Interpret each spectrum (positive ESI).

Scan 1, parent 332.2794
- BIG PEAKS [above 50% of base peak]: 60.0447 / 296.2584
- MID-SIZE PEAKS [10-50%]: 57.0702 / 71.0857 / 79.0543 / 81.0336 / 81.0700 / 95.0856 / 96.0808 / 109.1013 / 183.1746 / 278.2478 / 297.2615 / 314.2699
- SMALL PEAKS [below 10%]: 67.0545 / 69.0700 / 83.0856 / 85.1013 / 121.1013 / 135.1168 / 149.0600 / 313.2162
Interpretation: Ion C18H38NO4+, likely [M+H]+ of C18H37NO4; structure open. Estimated probability 0.93. RT = 5.4 min.
Peaks:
- 314.2699 C18H36NO3+ (H2O lost)
- 296.2584 C18H34NO2+ (2 H2O lost)
- 278.2478 C18H32NO+ (3 H2O lost)
- 183.1746 C12H23O+
- 135.1168 C10H15+
- 109.1013 C8H13+
- 96.0808 C6H10N+
- 95.0856 C7H11+
- 85.1013 C6H13+
- 83.0856 C6H11+
- 81.0700 C6H9+
- 81.0336 C5H5O+
- 79.0543 C6H7+
- 71.0857 C5H11+
- 69.0700 C5H9+
- 67.0545 C5H7+
- 60.0447 C2H6NO+
- 57.0702 C4H9+

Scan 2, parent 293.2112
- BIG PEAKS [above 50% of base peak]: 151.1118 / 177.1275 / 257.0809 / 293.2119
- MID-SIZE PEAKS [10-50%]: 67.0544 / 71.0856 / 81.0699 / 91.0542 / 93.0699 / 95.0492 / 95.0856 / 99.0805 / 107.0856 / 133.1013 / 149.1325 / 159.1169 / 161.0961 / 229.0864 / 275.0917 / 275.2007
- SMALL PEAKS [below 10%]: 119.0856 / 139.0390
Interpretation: Ion formula C18H29O3+; adduct and structure open. Estimated probability 1.00. RT = 5.4 min.
Peaks:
- 293.2119 C18H29O3+ precursor
- 275.2007 C18H27O2+ (H2O lost)
- 177.1275 C12H17O+
- 161.0961 C11H13O+
- 159.1169 C12H15+
- 151.1118 C10H15O+
- 149.1325 C11H17+
- 139.0390 C7H7O3+
- 133.1013 C10H13+
- 119.0856 C9H11+
- 107.0856 C8H11+
- 99.0805 C6H11O+
- 95.0856 C7H11+
- 95.0492 C6H7O+
- 93.0699 C7H9+
- 91.0542 C7H7+
- 81.0699 C6H9+
- 71.0856 C5H11+
- 67.0544 C5H7+

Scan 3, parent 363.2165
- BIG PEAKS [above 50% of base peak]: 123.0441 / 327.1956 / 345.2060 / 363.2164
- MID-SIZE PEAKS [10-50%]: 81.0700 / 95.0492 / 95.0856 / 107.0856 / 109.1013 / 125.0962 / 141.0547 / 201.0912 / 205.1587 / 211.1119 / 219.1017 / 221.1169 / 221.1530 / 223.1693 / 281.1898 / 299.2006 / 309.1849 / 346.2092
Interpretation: Ion C21H31O5+, likely [M+H]+ of C21H30O5; structure open. Likely class: Prenol lipids. Estimated probability 0.97. RT = 5.4 min.
Peaks:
- 363.2164 C21H31O5+ precursor
- 345.2060 C21H29O4+ (H2O lost)
- 327.1956 C21H27O3+ (2 H2O lost)
- 309.1849 C21H25O2+ (3 H2O lost)
- 299.2006 C20H27O2+ (CH2O2 + H2O lost)
- 281.1898 C20H25O+ (CH6O4 lost)
- 223.1693 C14H23O2+
- 221.1530 C14H21O2+
- 221.1169 C13H17O3+
- 219.1017 C13H15O3+
- 205.1587 C14H21O+
- 201.0912 C13H13O2+
- 141.0547 C7H9O3+
- 125.0962 C8H13O+
- 123.0441 C7H7O2+
- 109.1013 C8H13+
- 107.0856 C8H11+
- 95.0856 C7H11+
- 95.0492 C6H7O+
- 81.0700 C6H9+
Candidates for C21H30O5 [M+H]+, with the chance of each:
- Tricycloalternarene K, CC(CCCC(C)C1=CCC2(C)OC3=C(CC12)C(=O)CCC3O)C(=O)O, p=0.08
- CC(CCCC(C)C1=CCC2(C)OC3=C(CC12)C(=O)C(O)CC3)C(=O)O, p=0.04
- CC(C=O)=CCCC(C)C1=CCC(C)(O)C1CC1=C(O)CCC(O)C1=O, p=0.03
- none of these, p=0.85

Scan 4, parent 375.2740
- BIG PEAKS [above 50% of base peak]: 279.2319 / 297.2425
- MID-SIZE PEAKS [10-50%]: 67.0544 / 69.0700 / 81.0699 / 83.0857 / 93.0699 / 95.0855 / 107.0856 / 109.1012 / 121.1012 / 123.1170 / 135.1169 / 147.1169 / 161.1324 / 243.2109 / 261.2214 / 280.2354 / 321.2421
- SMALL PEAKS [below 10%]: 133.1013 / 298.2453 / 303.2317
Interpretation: Ion C20H39O6+, likely [M+H]+ of C20H38O6; structure open. Estimated probability 0.99. RT = 5.4 min.
Peaks:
- 321.2421 C20H33O3+ (3 H2O lost)
- 303.2317 C20H31O2+ (H8O4 lost)
- 297.2425 C18H33O3+ (C2H6O3 lost)
- 279.2319 C18H31O2+ (C2H8O4 lost)
- 261.2214 C18H29O+
- 243.2109 C18H27+
- 161.1324 C12H17+
- 147.1169 C11H15+
- 135.1169 C10H15+
- 133.1013 C10H13+
- 123.1170 C9H15+
- 109.1012 C8H13+
- 107.0856 C8H11+
- 95.0855 C7H11+
- 93.0699 C7H9+
- 83.0857 C6H11+
- 81.0699 C6H9+
- 69.0700 C5H9+
- 67.0544 C5H7+

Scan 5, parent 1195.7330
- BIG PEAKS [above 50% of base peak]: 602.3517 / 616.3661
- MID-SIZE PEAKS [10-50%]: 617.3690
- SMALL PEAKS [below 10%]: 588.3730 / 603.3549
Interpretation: Unknown. RT = 5.4 min

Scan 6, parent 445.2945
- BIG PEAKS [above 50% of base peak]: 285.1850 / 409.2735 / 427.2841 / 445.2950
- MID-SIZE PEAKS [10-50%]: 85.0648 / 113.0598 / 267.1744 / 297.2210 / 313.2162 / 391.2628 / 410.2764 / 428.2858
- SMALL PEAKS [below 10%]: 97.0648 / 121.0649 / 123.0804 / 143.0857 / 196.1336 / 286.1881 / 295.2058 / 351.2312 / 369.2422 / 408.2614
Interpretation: Ion formula C27H41O5+; adduct and structure open. Estimated probability 1.00. RT = 5.4 min.
Peaks:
- 445.2950 C27H41O5+ precursor
- 427.2841 C27H39O4+ (H2O lost)
- 409.2735 C27H37O3+ (2 H2O lost)
- 391.2628 C27H35O2+ (3 H2O lost)
- 369.2422 C24H33O3+ (C3H8O2 lost)
- 351.2312 C24H31O2+ (C3H10O3 lost)
- 313.2162 C21H29O2+
- 297.2210 C21H29O+
- 295.2058 C21H27O+
- 285.1850 C19H25O2+
- 267.1744 C19H23O+
- 143.0857 C11H11+
- 123.0804 C8H11O+
- 121.0649 C8H9O+
- 113.0598 C6H9O2+
- 97.0648 C6H9O+
- 85.0648 C5H9O+

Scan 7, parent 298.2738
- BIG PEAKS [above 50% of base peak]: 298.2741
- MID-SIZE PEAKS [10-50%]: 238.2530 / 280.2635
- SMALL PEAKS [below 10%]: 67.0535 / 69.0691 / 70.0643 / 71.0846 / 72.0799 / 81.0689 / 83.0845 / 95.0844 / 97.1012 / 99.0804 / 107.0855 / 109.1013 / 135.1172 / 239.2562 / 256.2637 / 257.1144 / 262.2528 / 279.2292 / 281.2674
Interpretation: Ion formula C18H36NO2+; adduct and structure open. Estimated probability 0.99. RT = 5.5 min.
Peaks:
- 298.2741 C18H36NO2+ precursor
- 280.2635 C18H34NO+ (H2O lost)
- 262.2528 C18H32N+ (2 H2O lost)
- 256.2637 C16H34NO+ (C2H2O lost)
- 238.2530 C16H32N+ (C2H4O2 lost)
- 135.1172 C10H15+
- 109.1013 C8H13+
- 107.0855 C8H11+
- 99.0804 C6H11O+
- 97.1012 C7H13+
- 72.0799 C4H10N+
- 71.0846 C5H11+
- 70.0643 C4H8N+
- 69.0691 C5H9+
- 67.0535 C5H7+

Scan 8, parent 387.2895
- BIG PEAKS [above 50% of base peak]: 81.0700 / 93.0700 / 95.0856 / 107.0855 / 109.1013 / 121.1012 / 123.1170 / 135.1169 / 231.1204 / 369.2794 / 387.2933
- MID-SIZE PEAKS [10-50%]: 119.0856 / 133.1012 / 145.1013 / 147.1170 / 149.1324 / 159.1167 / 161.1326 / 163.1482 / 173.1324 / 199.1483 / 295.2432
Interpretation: C25H38O3, [M+H]+: 9-acetyl-17-hydroxy-10,14-dimethyl-20-oxahexacyclo[11.9.0.0<2,10>.0<4,9>.0<14, 19>.0<19,21>]docosane or an isomer (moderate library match). CC(=O)C12CCCCC1CC1C3CC4OC45CC(O)CCC5(C)C3CCC12C. RT = 5.5 min.
Peaks:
- 387.2933 C25H39O3+ precursor
- 369.2794 C25H37O2+ (H2O lost)
- 199.1483 C15H19+
- 173.1324 C13H17+
- 161.1326 C12H17+
- 159.1167 C12H15+
- 149.1324 C11H17+
- 147.1170 C11H15+
- 145.1013 C11H13+
- 135.1169 C10H15+
- 133.1012 C10H13+
- 119.0856 C9H11+
- 109.1013 C8H13+
- 107.0855 C8H11+
- 95.0856 C7H11+
- 93.0700 C7H9+
- 81.0700 C6H9+

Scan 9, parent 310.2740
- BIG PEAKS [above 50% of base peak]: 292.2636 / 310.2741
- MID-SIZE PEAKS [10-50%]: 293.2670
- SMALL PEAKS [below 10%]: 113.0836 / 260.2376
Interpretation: Ion formula C19H36NO2+; adduct and structure open. Estimated probability 1.00. RT = 5.5 min.
Peaks:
- 310.2741 C19H36NO2+ precursor
- 292.2636 C19H34NO+ (H2O lost)

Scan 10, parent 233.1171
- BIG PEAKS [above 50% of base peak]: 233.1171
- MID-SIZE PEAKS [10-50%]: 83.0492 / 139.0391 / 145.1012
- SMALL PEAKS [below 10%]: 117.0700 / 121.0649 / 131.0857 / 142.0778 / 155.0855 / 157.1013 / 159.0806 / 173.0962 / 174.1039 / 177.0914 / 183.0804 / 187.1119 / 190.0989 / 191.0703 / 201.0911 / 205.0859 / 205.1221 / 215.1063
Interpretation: Ion formula C14H17O3+; adduct and structure open. Likely class: Pyrans. Estimated probability 1.00. RT = 5.5 min.
Peaks:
- 233.1171 C14H17O3+ precursor
- 215.1063 C14H15O2+ (H2O lost)
- 205.1221 C13H17O2+ (CO lost)
- 205.0859 C12H13O3+ (C2H4 lost)
- 201.0911 C13H13O2+ (CH4O lost)
- 191.0703 C11H11O3+ (C3H6 lost)
- 187.1119 C13H15O+ (CH2O2 lost)
- 183.0804 C13H11O+ (CH6O2 lost)
- 177.0914 C11H13O2+ (C3H4O lost)
- 174.1039 C12H14O+•
- 173.0962 C12H13O+ (C2H4O2 lost)
- 159.0806 C11H11O+ (C3H6O2 lost)
- 157.1013 C12H13+ (C2H4O3 lost)
- 155.0855 C12H11+ (C2H6O3 lost)
- 145.1012 C11H13+ (C3H4O3 lost)
- 142.0778 C11H10+•
- 139.0391 C7H7O3+ (C7H10 lost)
- 131.0857 C10H11+
- 121.0649 C8H9O+
- 117.0700 C9H9+
- 83.0492 C5H7O+

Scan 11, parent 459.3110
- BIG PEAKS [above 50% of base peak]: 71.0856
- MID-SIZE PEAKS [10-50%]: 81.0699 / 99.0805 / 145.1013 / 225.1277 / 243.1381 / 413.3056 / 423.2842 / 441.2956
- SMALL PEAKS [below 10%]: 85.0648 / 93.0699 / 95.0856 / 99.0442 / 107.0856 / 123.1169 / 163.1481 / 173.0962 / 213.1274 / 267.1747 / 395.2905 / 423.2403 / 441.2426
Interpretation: Ion formula C28H43O5+; adduct and structure open. Estimated probability 0.99. RT = 5.5 min.
Peaks:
- 413.3056 C27H41O3+ (CH2O2 lost)
- 267.1747 C19H23O+
- 243.1381 C16H19O2+
- 225.1277 C16H17O+
- 213.1274 C15H17O+
- 173.0962 C12H13O+
- 163.1481 C12H19+
- 145.1013 C11H13+
- 123.1169 C9H15+
- 107.0856 C8H11+
- 99.0805 C6H11O+
- 99.0442 C5H7O2+
- 95.0856 C7H11+
- 93.0699 C7H9+
- 85.0648 C5H9O+
- 81.0699 C6H9+
- 71.0856 C5H11+

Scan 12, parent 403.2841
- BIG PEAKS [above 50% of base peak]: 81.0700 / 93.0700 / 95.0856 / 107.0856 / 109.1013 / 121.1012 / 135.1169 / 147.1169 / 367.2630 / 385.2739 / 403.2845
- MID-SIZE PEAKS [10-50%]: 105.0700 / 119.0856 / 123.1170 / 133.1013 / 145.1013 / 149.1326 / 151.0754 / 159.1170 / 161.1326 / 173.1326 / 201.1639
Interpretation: Formula C25H38O4, ion [M+H]+. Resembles terpestacin (CC1=CCC2(C)C(=O)C(O)=C(C(C)CO)C2CC=C(C)C(O)CCC(C)=CCC1) but not peak for peak; possibly an isomer. The spectrum does not separate it from CC1=CCC2(C)C(=O)C(=O)C(=C(C)CO)C2CCC(C)C(O)CCC(C)=CCC1. RT = 5.6 min.
Peaks:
- 403.2845 C25H39O4+ precursor
- 385.2739 C25H37O3+ (H2O lost)
- 367.2630 C25H35O2+ (2 H2O lost)
- 201.1639 C15H21+
- 173.1326 C13H17+
- 161.1326 C12H17+
- 159.1170 C12H15+
- 151.0754 C9H11O2+
- 149.1326 C11H17+
- 147.1169 C11H15+
- 145.1013 C11H13+
- 135.1169 C10H15+
- 133.1013 C10H13+
- 119.0856 C9H11+
- 109.1013 C8H13+
- 107.0856 C8H11+
- 105.0700 C8H9+
- 95.0856 C7H11+

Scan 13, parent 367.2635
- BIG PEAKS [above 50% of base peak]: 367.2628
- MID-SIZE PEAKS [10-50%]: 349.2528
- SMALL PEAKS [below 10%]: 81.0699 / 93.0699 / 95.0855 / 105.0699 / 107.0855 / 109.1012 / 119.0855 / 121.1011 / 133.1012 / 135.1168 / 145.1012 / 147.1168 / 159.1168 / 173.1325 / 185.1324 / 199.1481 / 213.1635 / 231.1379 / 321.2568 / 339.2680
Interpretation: Ion formula C25H35O2+; adduct and structure open. Estimated probability 1.00. RT = 5.6 min.
Peaks:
- 367.2628 C25H35O2+ precursor
- 349.2528 C25H33O+ (H2O lost)
- 339.2680 C24H35O+ (CO lost)
- 321.2568 C24H33+ (CH2O2 lost)
- 231.1379 C15H19O2+
- 213.1635 C16H21+
- 199.1481 C15H19+
- 185.1324 C14H17+
- 173.1325 C13H17+
- 159.1168 C12H15+
- 147.1168 C11H15+
- 145.1012 C11H13+
- 135.1168 C10H15+
- 133.1012 C10H13+
- 119.0855 C9H11+
- 109.1012 C8H13+
- 107.0855 C8H11+
- 105.0699 C8H9+
- 95.0855 C7H11+
- 93.0699 C7H9+
- 81.0699 C6H9+

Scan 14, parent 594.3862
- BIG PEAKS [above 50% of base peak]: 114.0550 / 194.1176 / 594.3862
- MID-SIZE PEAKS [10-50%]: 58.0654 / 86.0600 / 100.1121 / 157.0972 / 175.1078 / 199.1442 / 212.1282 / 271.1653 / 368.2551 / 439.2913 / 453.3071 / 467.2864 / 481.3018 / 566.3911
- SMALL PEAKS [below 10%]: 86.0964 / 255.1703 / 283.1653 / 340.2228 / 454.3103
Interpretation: Ion formula C30H52N5O7+; adduct and structure open. Estimated probability 1.00. RT = 5.6 min.
Peaks:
- 594.3862 C30H52N5O7+ precursor
- 566.3911 C29H52N5O6+ (CO lost)
- 481.3018 C24H41N4O6+
- 467.2864 C23H39N4O6+
- 453.3071 C23H41N4O5+
- 439.2913 C22H39N4O5+
- 368.2551 C19H34N3O4+
- 340.2228 C17H30N3O4+
- 283.1653 C14H23N2O4+
- 271.1653 C13H23N2O4+
- 255.1703 C13H23N2O3+
- 212.1282 C11H18NO3+
- 199.1442 C10H19N2O2+
- 194.1176 C11H16NO2+
- 175.1078 C7H15N2O3+
- 157.0972 C7H13N2O2+
- 114.0550 C5H8NO2+
- 100.1121 C6H14N+
- 86.0964 C5H12N+
- 86.0600 C4H8NO+
- 58.0654 C3H8N+

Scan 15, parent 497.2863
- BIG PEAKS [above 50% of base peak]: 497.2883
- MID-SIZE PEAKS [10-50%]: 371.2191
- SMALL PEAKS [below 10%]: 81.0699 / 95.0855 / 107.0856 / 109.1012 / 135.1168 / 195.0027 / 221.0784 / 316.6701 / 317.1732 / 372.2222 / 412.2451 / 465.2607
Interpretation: Ion C28H42NaO6+, likely [M+Na]+ of C28H42O6; structure open. Estimated probability 0.97. RT = 5.6 min.
Peaks:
- 497.2883 C28H42NaO6+ precursor
- 465.2607 C27H38NaO5+ (CH4O lost)
- 371.2191 C21H32NaO4+
- 95.0855 C7H11+

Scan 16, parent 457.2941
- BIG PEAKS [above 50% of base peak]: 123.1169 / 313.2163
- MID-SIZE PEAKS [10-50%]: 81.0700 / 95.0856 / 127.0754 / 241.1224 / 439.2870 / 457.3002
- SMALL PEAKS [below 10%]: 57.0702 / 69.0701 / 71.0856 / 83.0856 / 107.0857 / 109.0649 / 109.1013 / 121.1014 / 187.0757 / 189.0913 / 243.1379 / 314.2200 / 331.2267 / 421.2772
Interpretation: Tentative composition C28H41O5+. Estimated probability 0.81. RT = 5.6 min.
Peaks:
- 457.3002 C28H41O5+ precursor
- 331.2267 C21H31O3+
- 313.2163 C21H29O2+
- 243.1379 C16H19O2+
- 241.1224 C16H17O2+
- 189.0913 C12H13O2+
- 187.0757 C12H11O2+
- 127.0754 C7H11O2+
- 123.1169 C9H15+
- 109.1013 C8H13+
- 109.0649 C7H9O+
- 107.0857 C8H11+
- 95.0856 C7H11+
- 83.0856 C6H11+
- 81.0700 C6H9+
- 71.0856 C5H11+
- 69.0701 C5H9+
- 57.0702 C4H9+

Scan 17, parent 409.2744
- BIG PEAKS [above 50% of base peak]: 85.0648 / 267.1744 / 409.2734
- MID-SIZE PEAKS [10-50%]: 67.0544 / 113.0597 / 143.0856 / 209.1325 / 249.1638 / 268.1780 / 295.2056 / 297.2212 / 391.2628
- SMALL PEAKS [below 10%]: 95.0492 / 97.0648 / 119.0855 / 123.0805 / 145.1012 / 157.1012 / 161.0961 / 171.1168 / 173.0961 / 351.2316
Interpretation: Tentative composition C27H37O3+. Estimated probability 0.55. RT = 5.6 min.
Peaks:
- 409.2734 C27H37O3+ precursor
- 391.2628 C27H35O2+ (H2O lost)
- 351.2316 C24H31O2+ (C3H6O lost)
- 297.2212 C21H29O+
- 295.2056 C21H27O+
- 267.1744 C19H23O+
- 249.1638 C19H21+
- 209.1325 C16H17+
- 173.0961 C12H13O+
- 171.1168 C13H15+
- 161.0961 C11H13O+
- 157.1012 C12H13+
- 145.1012 C11H13+
- 143.0856 C11H11+
- 123.0805 C8H11O+
- 119.0855 C9H11+
- 113.0597 C6H9O2+
- 97.0648 C6H9O+
- 95.0492 C6H7O+
- 85.0648 C5H9O+
- 67.0544 C5H7+

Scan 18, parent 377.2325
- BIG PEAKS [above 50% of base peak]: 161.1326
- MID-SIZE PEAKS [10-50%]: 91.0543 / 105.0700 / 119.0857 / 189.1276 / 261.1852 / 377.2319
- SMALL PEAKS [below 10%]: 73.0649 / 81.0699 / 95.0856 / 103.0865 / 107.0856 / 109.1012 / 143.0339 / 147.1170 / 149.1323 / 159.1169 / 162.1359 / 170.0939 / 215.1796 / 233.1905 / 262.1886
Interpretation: Ion formula C22H33O5+; adduct and structure open. Likely class: Prenol lipids. Estimated probability 0.98. RT = 5.6 min.
Peaks:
- 377.2319 C22H33O5+ precursor
- 261.1852 C17H25O2+
- 189.1276 C13H17O+
- 161.1326 C12H17+
- 143.0339 C6H7O4+
- 119.0857 C9H11+
- 105.0700 C8H9+
- 91.0543 C7H7+
- 73.0649 C4H9O+

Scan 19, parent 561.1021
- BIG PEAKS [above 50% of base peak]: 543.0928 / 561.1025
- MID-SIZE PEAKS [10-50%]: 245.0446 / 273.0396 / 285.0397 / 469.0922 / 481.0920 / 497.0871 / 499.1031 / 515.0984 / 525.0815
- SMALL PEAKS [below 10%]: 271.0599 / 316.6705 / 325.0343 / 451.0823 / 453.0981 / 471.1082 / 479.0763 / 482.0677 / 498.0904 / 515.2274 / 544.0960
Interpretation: Ion formula C29H21O12+; adduct and structure open. Estimated probability 0.99. RT = 5.6 min.
Peaks:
- 561.1025 C29H21O12+ precursor
- 543.0928 C29H19O11+ (H2O lost)
- 525.0815 C29H17O10+ (2 H2O lost)
- 515.0984 C28H19O10+ (CH2O2 lost)
- 499.1031 C28H19O9+ (CH2O3 lost)
- 497.0871 C28H17O9+ (CH2O2 + H2O lost)
- 481.0920 C28H17O8+ (CH4O4 lost)
- 479.0763 C28H15O8+ (CH6O4 lost)
- 471.1082 C27H19O8+ (C2H2O4 lost)
- 469.0922 C27H17O8+ (C2H4O4 lost)
- 453.0981 C27H17O7+
- 451.0823 C27H15O7+
- 325.0343 C17H9O7+
- 285.0397 C15H9O6+
- 273.0396 C14H9O6+
- 271.0599 C15H11O5+
- 245.0446 C13H9O5+

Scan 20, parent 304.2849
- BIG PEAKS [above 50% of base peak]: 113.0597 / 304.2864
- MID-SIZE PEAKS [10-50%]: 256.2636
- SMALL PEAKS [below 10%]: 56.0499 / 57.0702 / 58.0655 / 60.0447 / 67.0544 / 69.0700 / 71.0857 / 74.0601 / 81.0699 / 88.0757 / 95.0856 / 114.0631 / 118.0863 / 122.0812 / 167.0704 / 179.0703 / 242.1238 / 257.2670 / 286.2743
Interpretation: Ion formula C17H38NO3+; adduct and structure open. Likely class: Organonitrogen compounds. Estimated probability 0.99. RT = 5.7 min.
Peaks:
- 304.2864 C17H38NO3+ precursor
- 286.2743 C17H36NO2+ (H2O lost)
- 256.2636 C16H34NO+ (CH4O2 lost)
- 122.0812 C4H12NO3+
- 118.0863 C5H12NO2+
- 113.0597 C6H9O2+
- 95.0856 C7H11+
- 88.0757 C4H10NO+
- 81.0699 C6H9+
- 74.0601 C3H8NO+
- 69.0700 C5H9+
- 60.0447 C2H6NO+
- 58.0655 C3H8N+
- 57.0702 C4H9+
- 56.0499 C3H6N+

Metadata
Sample origin: Alternaria
Mass spectrometer: Q Exactive
Sample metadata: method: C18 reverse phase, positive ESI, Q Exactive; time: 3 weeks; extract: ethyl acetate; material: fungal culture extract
Study: Chemical and Genetic Fungal Diversity
